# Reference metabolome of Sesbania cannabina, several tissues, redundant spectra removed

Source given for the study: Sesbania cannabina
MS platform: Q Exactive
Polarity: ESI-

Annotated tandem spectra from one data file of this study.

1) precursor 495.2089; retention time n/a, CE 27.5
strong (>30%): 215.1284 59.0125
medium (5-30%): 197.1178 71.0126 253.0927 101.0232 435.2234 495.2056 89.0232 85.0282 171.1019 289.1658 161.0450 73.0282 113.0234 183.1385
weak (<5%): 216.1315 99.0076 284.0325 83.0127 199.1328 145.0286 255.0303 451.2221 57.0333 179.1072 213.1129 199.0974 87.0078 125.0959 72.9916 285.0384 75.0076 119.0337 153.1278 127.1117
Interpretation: Composition C21H35O13-; not identified further. Confidence 0.96.
Fragment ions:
m/z 495.2056 C21H35O13- precursor
m/z 289.1658 C14H25O6-
m/z 253.0927 C9H17O8-
m/z 215.1284 C11H19O4-
m/z 197.1178 C11H17O3-
m/z 183.1385 C11H19O2-
m/z 171.1019 C9H15O3-
m/z 161.0450 C6H9O5-

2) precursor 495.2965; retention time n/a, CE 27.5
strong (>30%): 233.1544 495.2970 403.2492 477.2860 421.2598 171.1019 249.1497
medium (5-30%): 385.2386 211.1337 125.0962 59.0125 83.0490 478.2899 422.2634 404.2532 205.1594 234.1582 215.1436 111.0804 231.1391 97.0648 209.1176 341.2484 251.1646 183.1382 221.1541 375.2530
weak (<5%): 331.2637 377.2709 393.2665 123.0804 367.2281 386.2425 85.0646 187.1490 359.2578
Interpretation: Composition C27H43O8-; not identified further. Confidence 0.98.
Fragment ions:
m/z 495.2970 C27H43O8- precursor
m/z 477.2860 C27H41O7-
m/z 421.2598 C24H37O6-
m/z 403.2492 C24H35O5-
m/z 385.2386 C24H33O4-
m/z 377.2709 C23H37O4-
m/z 375.2530 C23H35O4-
m/z 341.2484 C23H33O2-
m/z 331.2637 C22H35O2-
m/z 251.1646 C15H23O3-
m/z 249.1497 C15H21O3-
m/z 233.1544 C15H21O2-
m/z 231.1391 C15H19O2-
m/z 221.1541 C14H21O2-
m/z 215.1436 C15H19O-
m/z 211.1337 C12H19O3-
m/z 209.1176 C12H17O3-
m/z 205.1594 C14H21O-
m/z 183.1382 C11H19O2-
m/z 171.1019 C9H15O3-

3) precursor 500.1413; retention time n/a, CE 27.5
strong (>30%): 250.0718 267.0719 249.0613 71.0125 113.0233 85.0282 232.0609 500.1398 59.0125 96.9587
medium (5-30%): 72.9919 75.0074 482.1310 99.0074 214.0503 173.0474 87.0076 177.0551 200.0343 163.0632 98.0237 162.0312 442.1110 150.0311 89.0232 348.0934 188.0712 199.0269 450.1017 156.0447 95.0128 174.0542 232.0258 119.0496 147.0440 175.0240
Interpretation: Composition C21H26NO13-; not identified further. Confidence 0.99.
Fragment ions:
m/z 500.1398 C21H26NO13- precursor
m/z 482.1310 C21H24NO12-
m/z 442.1110 C19H22O12-•
m/z 348.0934 C13H18NO10-
m/z 267.0719 C9H15O9-
m/z 250.0718 C12H12NO5-
m/z 249.0613 C9H13O8-
m/z 232.0609 C12H10NO4-
m/z 232.0258 C11H6NO5-
m/z 214.0503 C12H8NO3-
m/z 188.0712 C11H10NO2-
m/z 177.0551 C10H9O3-
m/z 175.0240 C6H7O6-
m/z 173.0474 C10H7NO2-•
m/z 163.0632 C9H9NO2-•
m/z 156.0447 C10H6NO-
m/z 119.0496 C8H7O-

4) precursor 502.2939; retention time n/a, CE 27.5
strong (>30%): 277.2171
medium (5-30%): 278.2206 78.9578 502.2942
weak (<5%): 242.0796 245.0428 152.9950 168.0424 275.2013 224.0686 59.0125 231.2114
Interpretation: C25H45NO7P-; most likely C25H46NO7P as [M-H]-. No structure assigned. Confidence 0.99.
Fragment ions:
m/z 502.2942 C25H45NO7P- precursor
m/z 277.2171 C18H29O2-
Structure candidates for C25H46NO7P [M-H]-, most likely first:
CCC=CCC=CCC=CCCCCCCCC(=O)OCC(O)COP(=O)(O)OCCN(C)C (0.43)
other (0.57)

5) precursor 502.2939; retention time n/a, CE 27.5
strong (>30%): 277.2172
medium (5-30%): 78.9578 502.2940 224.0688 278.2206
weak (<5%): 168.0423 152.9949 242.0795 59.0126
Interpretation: C25H45NO7P-; most likely C25H46NO7P as [M-H]-. No structure assigned. Likely class: Glycerophospholipids. Confidence 0.99.
Fragment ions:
m/z 502.2940 C25H45NO7P- precursor
m/z 277.2172 C18H29O2-
m/z 224.0688 C7H15NO5P-
m/z 168.0423 C4H11NO4P-
Structure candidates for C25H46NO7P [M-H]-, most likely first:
CCC=CCC=CCC=CCCCCCCCC(=O)OCC(O)COP(=O)(O)OCCN(C)C (0.43)
other (0.57)
